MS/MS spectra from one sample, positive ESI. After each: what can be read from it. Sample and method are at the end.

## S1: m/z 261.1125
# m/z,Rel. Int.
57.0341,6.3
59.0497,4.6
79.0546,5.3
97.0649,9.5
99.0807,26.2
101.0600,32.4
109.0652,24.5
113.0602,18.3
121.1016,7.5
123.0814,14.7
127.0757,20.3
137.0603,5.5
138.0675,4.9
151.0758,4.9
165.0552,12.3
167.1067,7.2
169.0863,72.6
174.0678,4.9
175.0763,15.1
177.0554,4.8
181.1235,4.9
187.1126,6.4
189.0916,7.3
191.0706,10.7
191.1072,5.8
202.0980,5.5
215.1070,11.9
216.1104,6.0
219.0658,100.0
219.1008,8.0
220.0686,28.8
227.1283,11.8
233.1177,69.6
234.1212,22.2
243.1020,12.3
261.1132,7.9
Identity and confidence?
Composition C15H17O4+; not identified further. Eluted at 4.5 min.
Annotated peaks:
  57.0341 = C3H5O+
  59.0497 = C3H7O+
  79.0546 = C6H7+ loss of C9H10O4
  97.0649 = C6H9O+ loss of C9H8O3
  99.0807 = C6H11O+ loss of C9H6O3
  101.0600 = C5H9O2+ loss of C10H8O2
  109.0652 = C7H9O+ loss of C8H8O3
  113.0602 = C6H9O2+ loss of C9H8O2
  121.1016 = C9H13+ loss of C6H4O4
  127.0757 = C7H11O2+ loss of C8H6O2
  137.0603 = C8H9O2+ loss of C7H8O2
  151.0758 = C9H11O2+ loss of C6H6O2
  165.0552 = C9H9O3+ loss of C6H8O
  169.0863 = C9H13O3+ loss of C6H4O
  175.0763 = C11H11O2+ loss of C4H6O2
  177.0554 = C10H9O3+ loss of C5H8O
  187.1126 = C13H15O+ loss of C2H2O3
  189.0916 = C12H13O2+ loss of C3H4O2
  191.0706 = C11H11O3+ loss of C4H6O
  191.1072 = C12H15O2+ loss of C3H2O2
  215.1070 = C14H15O2+ loss of CH2O2
  219.0658 = C12H11O4+ loss of C3H6
  233.1177 = C14H17O3+ loss of CO
  243.1020 = C15H15O3+ loss of H2O
  261.1132 = precursor

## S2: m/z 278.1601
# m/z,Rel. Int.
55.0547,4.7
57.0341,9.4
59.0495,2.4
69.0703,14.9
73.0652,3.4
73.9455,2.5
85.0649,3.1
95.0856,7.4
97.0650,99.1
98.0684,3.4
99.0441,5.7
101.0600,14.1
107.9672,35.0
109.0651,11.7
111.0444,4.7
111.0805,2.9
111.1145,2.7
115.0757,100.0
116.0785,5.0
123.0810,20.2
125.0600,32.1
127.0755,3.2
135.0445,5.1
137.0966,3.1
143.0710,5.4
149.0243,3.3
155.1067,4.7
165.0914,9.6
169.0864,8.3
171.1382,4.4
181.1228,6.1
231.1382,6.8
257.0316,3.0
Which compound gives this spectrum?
C12H24NO6+; most likely C12H20O6 as [M+NH4]+. No structure assigned. Eluted at 4.5 min.
Annotated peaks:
  55.0547 = C4H7+
  57.0341 = C3H5O+
  69.0703 = C5H9+
  95.0856 = C7H11+ loss of C5H13NO6
  97.0650 = C6H9O+ loss of C6H15NO5
  99.0441 = C5H7O2+ loss of C7H17NO4
  101.0600 = C5H9O2+ loss of C7H15NO4
  109.0651 = C7H9O+ loss of C5H15NO5
  111.0444 = C6H7O2+ loss of C6H17NO4
  115.0757 = C6H11O2+ loss of C6H13NO4
  125.0600 = C7H9O2+ loss of C5H15NO4
  135.0445 = C8H7O2+ loss of C4H17NO4
  143.0710 = C7H11O3+ loss of C5H13NO3
  155.1067 = C9H15O2+ loss of C3H9NO4
  165.0914 = C10H13O2+ loss of C2H11NO4
  169.0864 = C9H13O3+ loss of C3H11NO3
  171.1382 = C10H19O2+ loss of C2H5NO4
  181.1228 = C11H17O2+ loss of CH7NO4

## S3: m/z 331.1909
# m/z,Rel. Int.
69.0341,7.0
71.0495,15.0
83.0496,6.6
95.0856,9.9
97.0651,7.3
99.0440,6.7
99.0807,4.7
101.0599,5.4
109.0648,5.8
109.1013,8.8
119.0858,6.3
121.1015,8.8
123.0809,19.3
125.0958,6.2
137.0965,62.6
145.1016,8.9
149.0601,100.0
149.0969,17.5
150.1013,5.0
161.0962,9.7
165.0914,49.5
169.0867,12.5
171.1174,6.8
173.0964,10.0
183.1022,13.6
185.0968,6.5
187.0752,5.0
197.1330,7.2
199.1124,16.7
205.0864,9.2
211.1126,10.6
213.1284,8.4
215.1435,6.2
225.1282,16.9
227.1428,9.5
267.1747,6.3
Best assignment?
Composition C20H27O4+; not identified further. Eluted at 4.5 min.
Annotated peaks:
  69.0341 = C4H5O+
  71.0495 = C4H7O+
  83.0496 = C5H7O+
  95.0856 = C7H11+
  97.0651 = C6H9O+
  99.0440 = C5H7O2+
  99.0807 = C6H11O+
  101.0599 = C5H9O2+
  109.0648 = C7H9O+
  109.1013 = C8H13+
  119.0858 = C9H11+
  121.1015 = C9H13+
  125.0958 = C8H13O+
  137.0965 = C9H13O+ loss of C11H14O3
  145.1016 = C11H13+ loss of C9H14O4
  149.0601 = C9H9O2+ loss of C11H18O2
  149.0969 = C10H13O+ loss of C10H14O3
  161.0962 = C11H13O+ loss of C9H14O3
  165.0914 = C10H13O2+ loss of C10H14O2
  169.0867 = C9H13O3+ loss of C11H14O
  171.1174 = C13H15+ loss of C7H12O4
  173.0964 = C12H13O+ loss of C8H14O3
  183.1022 = C10H15O3+ loss of C10H12O
  185.0968 = C13H13O+ loss of C7H14O3
  187.0752 = C12H11O2+ loss of C8H16O2
  197.1330 = C15H17+ loss of C5H10O4
  199.1124 = C14H15O+ loss of C6H12O3
  205.0864 = C12H13O3+ loss of C8H14O
  211.1126 = C15H15O+ loss of C5H12O3
  213.1284 = C15H17O+ loss of C5H10O3
  215.1435 = C15H19O+ loss of C5H8O3
  225.1282 = C16H17O+ loss of C4H10O3
  227.1428 = C16H19O+ loss of C4H8O3
  267.1747 = C19H23O+ loss of CH2O2 + H2O

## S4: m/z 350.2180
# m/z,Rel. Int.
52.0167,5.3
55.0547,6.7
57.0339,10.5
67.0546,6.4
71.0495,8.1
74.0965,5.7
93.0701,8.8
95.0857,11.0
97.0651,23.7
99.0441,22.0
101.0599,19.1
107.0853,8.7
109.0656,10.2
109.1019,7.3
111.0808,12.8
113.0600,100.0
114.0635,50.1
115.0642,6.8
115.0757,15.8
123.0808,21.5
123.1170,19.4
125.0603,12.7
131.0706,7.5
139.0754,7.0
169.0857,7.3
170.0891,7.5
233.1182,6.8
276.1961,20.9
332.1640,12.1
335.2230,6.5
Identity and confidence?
C16H32NO7+; most likely C16H28O7 as [M+NH4]+. No structure assigned. Eluted at 4.5 min.
Annotated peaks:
  55.0547 = C4H7+
  57.0339 = C3H5O+
  67.0546 = C5H7+
  71.0495 = C4H7O+
  93.0701 = C7H9+
  95.0857 = C7H11+
  97.0651 = C6H9O+
  99.0441 = C5H7O2+
  101.0599 = C5H9O2+
  107.0853 = C8H11+
  109.0656 = C7H9O+
  109.1019 = C8H13+
  111.0808 = C7H11O+
  113.0600 = C6H9O2+
  115.0757 = C6H11O2+
  123.1170 = C9H15+
  125.0603 = C7H9O2+
  131.0706 = C6H11O3+
  139.0754 = C8H11O2+
  169.0857 = C9H13O3+ loss of C7H19NO4
  233.1182 = C14H17O3+ loss of C2H15NO4

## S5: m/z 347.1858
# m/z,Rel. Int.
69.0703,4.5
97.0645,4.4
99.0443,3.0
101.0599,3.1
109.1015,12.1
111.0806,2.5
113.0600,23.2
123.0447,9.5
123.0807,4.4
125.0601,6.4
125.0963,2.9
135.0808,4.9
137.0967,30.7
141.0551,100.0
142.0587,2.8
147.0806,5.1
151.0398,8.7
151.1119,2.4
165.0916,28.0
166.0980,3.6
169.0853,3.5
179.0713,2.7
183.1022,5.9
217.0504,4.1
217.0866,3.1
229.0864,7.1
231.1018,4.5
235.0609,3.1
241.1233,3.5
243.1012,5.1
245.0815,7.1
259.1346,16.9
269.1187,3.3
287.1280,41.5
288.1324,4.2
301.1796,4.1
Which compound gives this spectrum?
Composition C20H27O5+; not identified further. Eluted at 4.5 min.
Annotated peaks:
  69.0703 = C5H9+
  97.0645 = C6H9O+
  109.1015 = C8H13+
  113.0600 = C6H9O2+
  123.0447 = C7H7O2+
  125.0601 = C7H9O2+
  135.0808 = C9H11O+
  137.0967 = C9H13O+
  141.0551 = C7H9O3+
  147.0806 = C10H11O+
  151.0398 = C8H7O3+ loss of C12H20O2
  165.0916 = C10H13O2+ loss of C10H14O3
  183.1022 = C10H15O3+ loss of C10H12O2
  217.0504 = C12H9O4+ loss of C8H18O
  229.0864 = C14H13O3+ loss of C6H14O2
  231.1018 = C14H15O3+ loss of C6H12O2
  245.0815 = C14H13O4+ loss of C6H14O
  259.1346 = C16H19O3+ loss of C4H8O2
  287.1280 = C17H19O4+ loss of C3H8O

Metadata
Species: Homo sapiens
MS platform: Q Exactive
Study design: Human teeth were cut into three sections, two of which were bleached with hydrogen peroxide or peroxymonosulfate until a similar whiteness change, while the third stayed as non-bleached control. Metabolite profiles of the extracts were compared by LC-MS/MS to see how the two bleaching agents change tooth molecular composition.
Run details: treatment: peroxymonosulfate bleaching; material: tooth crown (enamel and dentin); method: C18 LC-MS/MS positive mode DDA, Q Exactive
Dataset: phase 3 300 human teeth samples
Tags: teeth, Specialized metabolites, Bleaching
